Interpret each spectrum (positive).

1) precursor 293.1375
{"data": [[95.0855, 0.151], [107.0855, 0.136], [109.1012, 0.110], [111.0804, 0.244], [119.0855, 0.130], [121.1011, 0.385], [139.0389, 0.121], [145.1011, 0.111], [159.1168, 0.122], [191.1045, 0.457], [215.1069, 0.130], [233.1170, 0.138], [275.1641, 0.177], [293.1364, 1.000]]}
Ion C14H22NaO5+, likely [M+Na]+ of C14H22O5; structure open. Estimated probability 0.91. Retention 7.5 min.
Assigned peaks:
293.1364 precursor
233.1170 C14H17O3+ (H5NaO2 lost)
215.1069 C14H15O2+ (H7NaO3 lost)
191.1045 C10H16NaO2+
159.1168 C12H15+
145.1011 C11H13+
139.0389 C7H7O3+
121.1011 C9H13+
119.0855 C9H11+
111.0804 C7H11O+
109.1012 C8H13+
107.0855 C8H11+
95.0855 C7H11+

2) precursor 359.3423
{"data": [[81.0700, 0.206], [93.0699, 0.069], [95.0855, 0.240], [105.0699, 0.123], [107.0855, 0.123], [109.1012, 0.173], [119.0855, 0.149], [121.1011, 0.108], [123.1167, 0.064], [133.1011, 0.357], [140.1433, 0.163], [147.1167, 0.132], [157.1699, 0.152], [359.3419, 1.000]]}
Ion C24H43N2+, likely [M+H]+ of C24H42N2; structure open. Estimated probability 0.84. Retention 7.5 min.
Assigned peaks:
359.3419 precursor
157.1699 C9H21N2+
147.1167 C11H15+
140.1433 C9H18N+
133.1011 C10H13+
123.1167 C9H15+
121.1011 C9H13+
119.0855 C9H11+
109.1012 C8H13+
107.0855 C8H11+
105.0699 C8H9+
95.0855 C7H11+
93.0699 C7H9+
81.0700 C6H9+

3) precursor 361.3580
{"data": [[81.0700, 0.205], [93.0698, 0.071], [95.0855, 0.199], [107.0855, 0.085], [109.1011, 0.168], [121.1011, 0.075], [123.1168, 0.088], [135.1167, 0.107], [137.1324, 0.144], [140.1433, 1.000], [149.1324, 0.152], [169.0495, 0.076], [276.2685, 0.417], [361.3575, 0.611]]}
Ion C24H45N2+, likely [M+H]+ of C24H44N2; structure open. Estimated probability 0.97. Retention 7.6 min.
Assigned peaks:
361.3575 precursor
276.2685 C19H34N+ (C5H11N lost)
149.1324 C11H17+
140.1433 C9H18N+
137.1324 C10H17+
135.1167 C10H15+
123.1168 C9H15+
121.1011 C9H13+
109.1011 C8H13+
107.0855 C8H11+
95.0855 C7H11+
93.0698 C7H9+
81.0700 C6H9+

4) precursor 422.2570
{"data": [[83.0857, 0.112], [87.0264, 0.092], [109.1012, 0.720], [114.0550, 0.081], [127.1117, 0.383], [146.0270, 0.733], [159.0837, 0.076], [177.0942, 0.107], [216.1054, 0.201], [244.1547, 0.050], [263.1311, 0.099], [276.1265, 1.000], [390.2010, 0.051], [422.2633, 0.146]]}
Ion C20H40NO6S+, likely [M+H]+ of C20H39NO6S; structure open. Estimated probability 0.87. Retention 7.4 min.
Assigned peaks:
276.1265 C12H22NO4S+
263.1311 C12H23O4S+
244.1547 C12H22NO4+
216.1054 C10H18NO2S+
177.0942 C8H17O2S+
159.0837 C8H15OS+
146.0270 C5H8NO2S+
127.1117 C8H15O+
114.0550 C5H8NO2+
109.1012 C8H13+
87.0264 C4H7S+
83.0857 C6H11+

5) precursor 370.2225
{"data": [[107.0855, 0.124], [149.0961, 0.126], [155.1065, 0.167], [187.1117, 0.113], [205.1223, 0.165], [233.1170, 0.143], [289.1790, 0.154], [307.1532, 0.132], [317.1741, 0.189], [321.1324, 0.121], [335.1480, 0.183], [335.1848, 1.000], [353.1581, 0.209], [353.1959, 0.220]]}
Ion C19H32NO6+, likely [M+NH4]+ of C19H28O6; structure open. Estimated probability 0.94. Retention 7.5 min.
Assigned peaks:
353.1959 C19H29O6+ (NH3 lost)
335.1848 C19H27O5+ (H2O + NH3 lost)
317.1741 C19H25O4+ (2 H2O + NH3 lost)
307.1532 C17H23O5+ (C2H9NO lost)
289.1790 C18H25O3+ (CH7NO3 lost)
205.1223 C13H17O2+
187.1117 C13H15O+
155.1065 C9H15O2+
149.0961 C10H13O+
107.0855 C8H11+

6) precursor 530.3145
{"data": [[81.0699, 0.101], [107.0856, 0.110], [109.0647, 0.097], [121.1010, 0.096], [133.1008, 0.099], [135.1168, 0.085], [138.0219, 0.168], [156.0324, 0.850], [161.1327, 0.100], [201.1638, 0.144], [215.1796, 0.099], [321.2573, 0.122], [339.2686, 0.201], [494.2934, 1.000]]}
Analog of Taurodeoxycholic acid (CC(CCC(=O)NCCS(=O)(=O)O)C1CCC2C3CCC4CC(O)CCC4(C)C3CC(O)C12C); mass difference +30.0106, +CH2O. Formula C27H47NO7S, [M+H]+. The link is tentative. Retention 7.5 min.
Assigned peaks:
494.2934 C27H44NO5S+ (2 H2O lost)
339.2686 C24H35O+
321.2573 C24H33+
215.1796 C16H23+
201.1638 C15H21+
161.1327 C12H17+
156.0324 C3H10NO4S+
138.0219 C3H8NO3S+
135.1168 C10H15+
133.1008 C10H13+
121.1010 C9H13+
109.0647 C7H9O+
107.0856 C8H11+
81.0699 C6H9+

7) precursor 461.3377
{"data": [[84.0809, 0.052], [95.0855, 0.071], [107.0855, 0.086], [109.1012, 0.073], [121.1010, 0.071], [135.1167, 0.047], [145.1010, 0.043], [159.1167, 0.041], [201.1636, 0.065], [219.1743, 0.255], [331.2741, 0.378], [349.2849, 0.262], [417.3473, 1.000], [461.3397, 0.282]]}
Ion formula C27H45N2O4+; adduct and structure open. Estimated probability 0.95. Retention 7.7 min.
Assigned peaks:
461.3397 precursor
417.3473 C26H45N2O2+ (CO2 lost)
349.2849 C21H37N2O2+
331.2741 C21H35N2O+
219.1743 C15H23O+
201.1636 C15H21+
159.1167 C12H15+
145.1010 C11H13+
135.1167 C10H15+
121.1010 C9H13+
109.1012 C8H13+
107.0855 C8H11+
95.0855 C7H11+
84.0809 C5H10N+

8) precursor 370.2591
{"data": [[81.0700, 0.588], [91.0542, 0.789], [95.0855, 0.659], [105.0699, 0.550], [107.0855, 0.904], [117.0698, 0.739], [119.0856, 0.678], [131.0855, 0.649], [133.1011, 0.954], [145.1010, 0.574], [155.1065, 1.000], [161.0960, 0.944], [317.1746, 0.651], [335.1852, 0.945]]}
Ion C20H36NO5+, likely [M+NH4]+ of C20H32O5; structure open. Estimated probability 0.93. Retention 7.7 min.
Assigned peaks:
161.0960 C11H13O+
155.1065 C9H15O2+
145.1010 C11H13+
133.1011 C10H13+
131.0855 C10H11+
119.0856 C9H11+
117.0698 C9H9+
107.0855 C8H11+
105.0699 C8H9+
95.0855 C7H11+
91.0542 C7H7+
81.0700 C6H9+

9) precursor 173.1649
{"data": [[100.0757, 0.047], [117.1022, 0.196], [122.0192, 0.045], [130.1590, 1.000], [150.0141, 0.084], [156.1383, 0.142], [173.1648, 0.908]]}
Ion C9H21N2O+, likely [M+H]+ of C9H20N2O; structure open. Likely class: Organic carbonic acids and derivatives. Estimated probability 0.99. Retention 7.2 min.
Chance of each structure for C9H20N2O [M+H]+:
1,1-dibutylurea, CCCCN(CCCC)C(N)=O, p=0.46
none of these, p=0.54
Assigned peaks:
173.1648 precursor
156.1383 C9H18NO+ (NH3 lost)
130.1590 C8H20N+ (HNCO lost)
117.1022 C5H13N2O+ (C4H8 lost)
100.0757 C5H10NO+ (C4H11N lost)

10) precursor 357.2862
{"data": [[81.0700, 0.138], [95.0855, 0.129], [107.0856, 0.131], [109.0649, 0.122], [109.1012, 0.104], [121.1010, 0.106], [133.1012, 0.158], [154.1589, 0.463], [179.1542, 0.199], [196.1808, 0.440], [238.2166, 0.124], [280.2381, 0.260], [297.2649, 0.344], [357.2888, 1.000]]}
No annotation. Retention 7.2 min.

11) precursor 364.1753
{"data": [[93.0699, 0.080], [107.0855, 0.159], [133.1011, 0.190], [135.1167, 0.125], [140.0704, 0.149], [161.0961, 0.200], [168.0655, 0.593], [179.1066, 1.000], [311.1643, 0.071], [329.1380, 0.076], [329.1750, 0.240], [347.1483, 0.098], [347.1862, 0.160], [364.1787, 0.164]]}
Ion formula C19H26NO6+; adduct and structure open. Estimated probability 0.99. Retention 7.3 min.
Assigned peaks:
364.1787 precursor
347.1483 C19H23O6+ (NH3 lost)
329.1380 C19H21O5+ (H2O + NH3 lost)
179.1066 C11H15O2+
168.0655 C8H10NO3+
161.0961 C11H13O+
135.1167 C10H15+
133.1011 C10H13+
107.0855 C8H11+
93.0699 C7H9+

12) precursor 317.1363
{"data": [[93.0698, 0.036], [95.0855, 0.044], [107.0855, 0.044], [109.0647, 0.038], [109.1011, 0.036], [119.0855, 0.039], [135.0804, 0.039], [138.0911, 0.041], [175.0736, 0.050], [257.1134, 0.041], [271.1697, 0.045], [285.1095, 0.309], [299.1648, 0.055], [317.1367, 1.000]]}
Ion C16H22NaO5+, likely [M+Na]+ of C16H22O5; structure open. Estimated probability 0.97. Retention 7.3 min.
Assigned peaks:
317.1367 precursor
285.1095 C15H18NaO4+ (CH4O lost)
175.0736 C9H12NaO2+
135.0804 C9H11O+
119.0855 C9H11+
109.1011 C8H13+
109.0647 C7H9O+
107.0855 C8H11+
95.0855 C7H11+
93.0698 C7H9+

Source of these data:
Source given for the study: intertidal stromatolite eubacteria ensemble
MS platform: Q Exactive
Run details: site: S9; material: pool water (dissolved organic matter); setting: marine water; extract: methanol (100%); method: C18 reverse phase, positive ESI, Q Exactive
Data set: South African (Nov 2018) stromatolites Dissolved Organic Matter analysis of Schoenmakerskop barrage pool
